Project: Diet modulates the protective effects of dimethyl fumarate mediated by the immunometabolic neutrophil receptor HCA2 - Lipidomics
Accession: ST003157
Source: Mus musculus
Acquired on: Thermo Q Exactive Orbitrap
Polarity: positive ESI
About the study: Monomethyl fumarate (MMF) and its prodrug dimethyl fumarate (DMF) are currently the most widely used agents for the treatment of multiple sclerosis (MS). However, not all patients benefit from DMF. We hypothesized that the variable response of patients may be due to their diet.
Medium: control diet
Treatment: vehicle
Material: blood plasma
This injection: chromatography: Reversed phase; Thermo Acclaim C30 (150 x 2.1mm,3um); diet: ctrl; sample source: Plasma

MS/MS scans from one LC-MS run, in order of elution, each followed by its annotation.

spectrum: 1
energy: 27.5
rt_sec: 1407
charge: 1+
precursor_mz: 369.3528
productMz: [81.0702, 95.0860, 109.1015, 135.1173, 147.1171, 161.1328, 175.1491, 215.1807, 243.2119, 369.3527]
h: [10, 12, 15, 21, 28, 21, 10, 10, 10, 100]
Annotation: The ion is C27H45+. Likely class: Steroids and steroid derivatives. Estimated probability 1.00.
Annotated peaks: 369.3527 C27H45+ precursor | 243.2119 C18H27+ | 215.1807 C16H23+ | 175.1491 C13H19+ | 161.1328 C12H17+ | 147.1171 C11H15+ | 135.1173 C10H15+ | 109.1015 C8H13+ | 95.0860 C7H11+ | 81.0702 C6H9+

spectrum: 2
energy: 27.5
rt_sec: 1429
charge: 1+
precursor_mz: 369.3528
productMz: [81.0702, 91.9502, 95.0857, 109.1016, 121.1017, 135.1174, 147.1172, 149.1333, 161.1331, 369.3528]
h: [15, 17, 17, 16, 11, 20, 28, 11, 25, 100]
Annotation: The ion is C27H45+. Likely class: Steroids and steroid derivatives. Estimated probability 1.00.
Annotated peaks: 369.3528 C27H45+ precursor | 161.1331 C12H17+ | 149.1333 C11H17+ | 147.1172 C11H15+ | 135.1174 C10H15+ | 121.1017 C9H13+ | 109.1016 C8H13+ | 95.0857 C7H11+ | 81.0702 C6H9+

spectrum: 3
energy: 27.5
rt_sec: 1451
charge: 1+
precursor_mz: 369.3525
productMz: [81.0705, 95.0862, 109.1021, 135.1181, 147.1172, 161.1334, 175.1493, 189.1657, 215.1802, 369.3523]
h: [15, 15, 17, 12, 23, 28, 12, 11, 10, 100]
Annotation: The ion is C27H45+. Estimated probability 1.00.
Annotated peaks: 369.3523 C27H45+ precursor | 215.1802 C16H23+ | 189.1657 C14H21+ | 175.1493 C13H19+ | 161.1334 C12H17+ | 147.1172 C11H15+ | 135.1181 C10H15+ | 109.1021 C8H13+ | 95.0862 C7H11+ | 81.0705 C6H9+

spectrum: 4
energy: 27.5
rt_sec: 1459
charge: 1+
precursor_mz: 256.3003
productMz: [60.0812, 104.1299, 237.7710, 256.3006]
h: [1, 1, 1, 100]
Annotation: The ion is C17H38N+. Likely class: Organonitrogen compounds. Estimated probability 1.00.
Annotated peaks: 256.3006 C17H38N+ precursor | 60.0812 C3H10N+

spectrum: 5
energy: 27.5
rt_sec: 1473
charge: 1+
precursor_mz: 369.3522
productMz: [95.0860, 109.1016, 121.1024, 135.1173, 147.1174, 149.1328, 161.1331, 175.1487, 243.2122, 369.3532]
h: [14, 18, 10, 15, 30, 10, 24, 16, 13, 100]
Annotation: The ion is C27H45+. Likely class: Steroids and steroid derivatives. Estimated probability 1.00.
Annotated peaks: 369.3532 C27H45+ precursor | 243.2122 C18H27+ | 175.1487 C13H19+ | 161.1331 C12H17+ | 149.1328 C11H17+ | 147.1174 C11H15+ | 135.1173 C10H15+ | 121.1024 C9H13+ | 109.1016 C8H13+ | 95.0860 C7H11+

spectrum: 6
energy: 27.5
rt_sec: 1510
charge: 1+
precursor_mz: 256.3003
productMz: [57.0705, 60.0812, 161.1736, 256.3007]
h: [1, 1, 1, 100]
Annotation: The ion is C17H38N+. Likely class: Organonitrogen compounds. Estimated probability 1.00.
Annotated peaks: 256.3007 C17H38N+ precursor | 60.0812 C3H10N+ | 57.0705 C4H9+

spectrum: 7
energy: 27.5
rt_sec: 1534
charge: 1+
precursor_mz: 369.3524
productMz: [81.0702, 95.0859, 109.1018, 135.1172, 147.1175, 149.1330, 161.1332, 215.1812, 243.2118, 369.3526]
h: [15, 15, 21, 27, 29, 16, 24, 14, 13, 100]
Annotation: The ion is C27H45+. Likely class: Steroids and steroid derivatives. Estimated probability 1.00.
Annotated peaks: 369.3526 C27H45+ precursor | 243.2118 C18H27+ | 215.1812 C16H23+ | 161.1332 C12H17+ | 149.1330 C11H17+ | 147.1175 C11H15+ | 135.1172 C10H15+ | 109.1018 C8H13+ | 95.0859 C7H11+ | 81.0702 C6H9+

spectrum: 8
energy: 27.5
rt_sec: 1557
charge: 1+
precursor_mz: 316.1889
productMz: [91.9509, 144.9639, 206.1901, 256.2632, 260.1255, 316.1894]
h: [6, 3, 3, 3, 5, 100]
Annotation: Unassigned.

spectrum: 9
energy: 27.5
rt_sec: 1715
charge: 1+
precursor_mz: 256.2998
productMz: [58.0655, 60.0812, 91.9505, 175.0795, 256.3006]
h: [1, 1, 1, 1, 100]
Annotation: The ion is C17H38N+. Estimated probability 1.00.
Annotated peaks: 256.3006 C17H38N+ precursor | 60.0812 C3H10N+ | 58.0655 C3H8N+

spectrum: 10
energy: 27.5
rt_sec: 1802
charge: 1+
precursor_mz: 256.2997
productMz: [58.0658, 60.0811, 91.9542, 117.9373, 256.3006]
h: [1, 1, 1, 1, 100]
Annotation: The ion is C17H38N+. Estimated probability 1.00.
Annotated peaks: 256.3006 C17H38N+ precursor | 60.0811 C3H10N+ | 58.0658 C3H8N+

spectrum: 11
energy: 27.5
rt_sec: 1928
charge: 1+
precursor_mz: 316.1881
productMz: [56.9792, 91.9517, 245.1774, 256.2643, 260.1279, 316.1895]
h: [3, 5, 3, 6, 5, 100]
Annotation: Unassigned.

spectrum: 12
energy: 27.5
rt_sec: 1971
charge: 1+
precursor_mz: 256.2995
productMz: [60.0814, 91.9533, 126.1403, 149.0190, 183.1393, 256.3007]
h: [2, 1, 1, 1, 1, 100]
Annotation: The ion is C17H38N+. Likely class: Organonitrogen compounds. Estimated probability 0.92.
Annotated peaks: 256.3007 C17H38N+ precursor | 60.0814 C3H10N+

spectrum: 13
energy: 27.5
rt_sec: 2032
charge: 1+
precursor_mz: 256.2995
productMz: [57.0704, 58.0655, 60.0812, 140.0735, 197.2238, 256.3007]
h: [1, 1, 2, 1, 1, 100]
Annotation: The ion is C17H38N+. Estimated probability 1.00.
Annotated peaks: 256.3007 C17H38N+ precursor | 60.0812 C3H10N+ | 58.0655 C3H8N+ | 57.0704 C4H9+

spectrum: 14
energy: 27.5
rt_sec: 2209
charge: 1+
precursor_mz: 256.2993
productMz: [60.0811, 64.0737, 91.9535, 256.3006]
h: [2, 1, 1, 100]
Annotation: The ion is C17H38N+. Likely class: Organonitrogen compounds. Estimated probability 0.95.
Annotated peaks: 256.3006 C17H38N+ precursor | 60.0811 C3H10N+
Structure candidates for C17H38N [M]+, most likely first: Trimethyltetradecylammonium, CCCCCCCCCCCCCC[N+](C)(C)C: 0.14 | none of these: 0.86
